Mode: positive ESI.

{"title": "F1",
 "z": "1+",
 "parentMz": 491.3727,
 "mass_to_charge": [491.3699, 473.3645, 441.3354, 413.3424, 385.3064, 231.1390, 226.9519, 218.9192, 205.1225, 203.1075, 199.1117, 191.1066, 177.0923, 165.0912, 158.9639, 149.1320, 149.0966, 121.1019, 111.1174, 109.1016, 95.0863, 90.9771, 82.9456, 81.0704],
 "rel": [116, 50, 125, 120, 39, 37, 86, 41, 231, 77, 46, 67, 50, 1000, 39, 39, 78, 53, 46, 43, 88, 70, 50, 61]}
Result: Ion formula C30H51O5+; adduct and structure open. Likely class: Prenol lipids. RT 10.2 min.
Assigned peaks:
  81.0704: C6H9+
  95.0863: C7H11+
  109.1016: C8H13+
  111.1174: C8H15+
  121.1019: C9H13+
  149.0966: C10H13O+
  165.0912: C10H13O2+
  177.0923: C11H13O2+
  191.1066: C12H15O2+
  199.1117: C14H15O+
  203.1075: C13H15O2+
  205.1225: C13H17O2+
  413.3424: C28H45O2+ loss of C2H6O3
  441.3354: C29H45O3+ loss of CH6O2
  473.3645: C30H49O4+ loss of H2O
  491.3699: C30H51O5+ precursor

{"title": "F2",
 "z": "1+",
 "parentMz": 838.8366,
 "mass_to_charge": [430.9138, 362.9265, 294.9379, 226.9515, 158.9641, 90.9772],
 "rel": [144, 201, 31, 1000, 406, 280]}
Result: Unknown. RT 10.2 min.

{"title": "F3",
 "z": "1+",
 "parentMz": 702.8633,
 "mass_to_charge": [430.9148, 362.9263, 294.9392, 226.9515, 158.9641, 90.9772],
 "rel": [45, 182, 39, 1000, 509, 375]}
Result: Unknown. RT 10.3 min.

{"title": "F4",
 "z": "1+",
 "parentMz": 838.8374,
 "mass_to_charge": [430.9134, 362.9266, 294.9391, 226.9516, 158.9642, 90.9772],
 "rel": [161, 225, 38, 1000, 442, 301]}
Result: Unknown. RT 10.4 min.

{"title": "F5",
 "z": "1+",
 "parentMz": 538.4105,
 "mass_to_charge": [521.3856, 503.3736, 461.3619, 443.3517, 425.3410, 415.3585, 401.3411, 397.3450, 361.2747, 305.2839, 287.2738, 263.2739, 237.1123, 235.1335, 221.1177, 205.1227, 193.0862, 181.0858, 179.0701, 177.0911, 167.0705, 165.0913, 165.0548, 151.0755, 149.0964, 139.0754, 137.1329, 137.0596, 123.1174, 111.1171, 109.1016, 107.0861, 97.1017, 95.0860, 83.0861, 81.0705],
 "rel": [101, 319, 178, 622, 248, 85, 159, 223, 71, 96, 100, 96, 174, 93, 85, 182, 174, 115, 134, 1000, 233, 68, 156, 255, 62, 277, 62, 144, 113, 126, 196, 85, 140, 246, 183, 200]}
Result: Ion formula probably C31H56NO6+. RT 10.4 min.
Assigned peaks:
  81.0705: C6H9+
  83.0861: C6H11+
  95.0860: C7H11+
  97.1017: C7H13+
  107.0861: C8H11+
  109.1016: C8H13+
  111.1171: C8H15+
  123.1174: C9H15+
  137.0596: C8H9O2+
  137.1329: C10H17+
  139.0754: C8H11O2+
  149.0964: C10H13O+
  151.0755: C9H11O2+
  165.0548: C9H9O3+
  165.0913: C10H13O2+
  167.0705: C9H11O3+
  177.0911: C11H13O2+
  179.0701: C10H11O3+
  181.0858: C10H13O3+
  193.0862: C11H13O3+
  205.1227: C13H17O2+
  221.1177: C13H17O3+
  235.1335: C14H19O3+
  237.1123: C13H17O4+
  263.2739: C19H35+
  287.2738: C21H35+
  305.2839: C21H37O+
  361.2747: C23H37O3+ loss of C8H19NO3
  401.3411: C27H45O2+ loss of C4H11NO4
  415.3585: C28H47O2+ loss of C3H9NO4
  425.3410: C29H45O2+ loss of C2H11NO4
  443.3517: C29H47O3+ loss of C2H9NO3
  461.3619: C29H49O4+ loss of C2H7NO2
  503.3736: C31H51O5+ loss of H2O + NH3
  521.3856: C31H53O6+ loss of NH3

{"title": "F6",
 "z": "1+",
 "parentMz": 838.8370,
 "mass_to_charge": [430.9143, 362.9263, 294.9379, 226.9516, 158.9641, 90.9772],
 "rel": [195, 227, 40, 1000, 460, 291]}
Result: Unassigned. RT 10.5 min.

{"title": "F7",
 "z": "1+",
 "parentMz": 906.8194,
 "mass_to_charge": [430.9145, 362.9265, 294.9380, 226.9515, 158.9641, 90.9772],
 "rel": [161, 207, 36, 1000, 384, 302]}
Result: Unknown. RT 10.5 min.

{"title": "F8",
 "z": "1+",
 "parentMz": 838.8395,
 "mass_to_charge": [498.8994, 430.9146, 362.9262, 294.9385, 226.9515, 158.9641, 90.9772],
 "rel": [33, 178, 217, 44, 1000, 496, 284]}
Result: Unassigned. RT 10.5 min.

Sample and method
Species: Stachytarpheta cayennensis
Instrument: Q Exactive
Latitude and longitude as deposited: 21.64 N, 158.07 W
Material: plant
Extract: methanol-water (4:1)
Method: C18 reverse phase, positive mode, Q Exactive
Study: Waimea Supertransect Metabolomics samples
